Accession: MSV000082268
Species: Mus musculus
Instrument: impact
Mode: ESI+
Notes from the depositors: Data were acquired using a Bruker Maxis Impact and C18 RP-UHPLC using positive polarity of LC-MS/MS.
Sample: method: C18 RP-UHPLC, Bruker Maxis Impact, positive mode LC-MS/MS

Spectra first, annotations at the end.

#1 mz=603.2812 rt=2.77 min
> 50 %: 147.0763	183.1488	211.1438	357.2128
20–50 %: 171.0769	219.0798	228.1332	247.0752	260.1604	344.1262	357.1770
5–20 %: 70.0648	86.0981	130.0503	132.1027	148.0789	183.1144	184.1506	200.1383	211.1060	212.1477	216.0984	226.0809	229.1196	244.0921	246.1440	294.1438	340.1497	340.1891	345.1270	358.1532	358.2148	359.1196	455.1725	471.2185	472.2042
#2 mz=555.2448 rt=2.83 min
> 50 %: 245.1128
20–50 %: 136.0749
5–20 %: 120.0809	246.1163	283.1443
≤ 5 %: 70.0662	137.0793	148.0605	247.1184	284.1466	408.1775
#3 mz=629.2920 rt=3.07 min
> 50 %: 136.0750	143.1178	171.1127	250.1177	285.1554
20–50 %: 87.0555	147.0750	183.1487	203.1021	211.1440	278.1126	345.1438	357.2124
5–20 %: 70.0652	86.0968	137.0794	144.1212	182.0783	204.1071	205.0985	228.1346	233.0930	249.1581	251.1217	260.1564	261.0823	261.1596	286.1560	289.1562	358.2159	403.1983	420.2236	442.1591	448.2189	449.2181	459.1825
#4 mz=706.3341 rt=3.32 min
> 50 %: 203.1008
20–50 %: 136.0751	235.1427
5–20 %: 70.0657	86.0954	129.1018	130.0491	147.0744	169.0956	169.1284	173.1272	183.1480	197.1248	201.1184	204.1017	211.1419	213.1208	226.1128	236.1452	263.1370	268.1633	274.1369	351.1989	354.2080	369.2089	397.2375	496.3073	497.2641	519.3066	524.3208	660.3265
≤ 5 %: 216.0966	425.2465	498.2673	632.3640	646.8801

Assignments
1 (603.2812): Ion C25H43N6O9S+, likely [M+H]+ of C25H42N6O9S; structure open. Class: Polypeptides. (p = 0.94).
Possible structures for C25H42N6O9S [M+H]+ (probability): CSCCC(NC(=O)C(N)CC(=O)O)C(=O)N1CCCC1C(=O)NC(CC(C)C)C(=O)NC(CCC(N)=O)C(=O)O (in silico) (7%); CCC(C)C(NC(=O)C1CCCN1C(=O)C(CCSC)NC(=O)C(N)CC(=O)O)C(=O)NC(CCC(N)=O)C(=O)O (in silico) (4%); none of these (89%)
2 (555.2448): Ion formula C28H35N4O8+; adduct and structure open. Class: Polypeptides.
3 (629.2920): Ion C30H41N6O9+, likely [M+H]+ of C30H40N6O9; structure open. Class: Polypeptides. (p = 0.95).
Possible structures for C30H40N6O9 [M+H]+ (probability): CC(C)CC(NC(=O)CN)C(=O)NC(CC(N)=O)C(=O)NC(Cc1ccc(O)cc1)C(=O)NC(Cc1ccc(O)cc1)C(=O)O (in silico) (12%); none of these (88%)
4 (706.3341): Fragments: 263.1370 C12H18F3N2O+, 211.1419 C9H18F3N2+, 203.1008 C6H14F3N2O2+. Formula C37H42F3N7O4 ([M+H]+), rings plus double bonds: 19. No structure assigned.
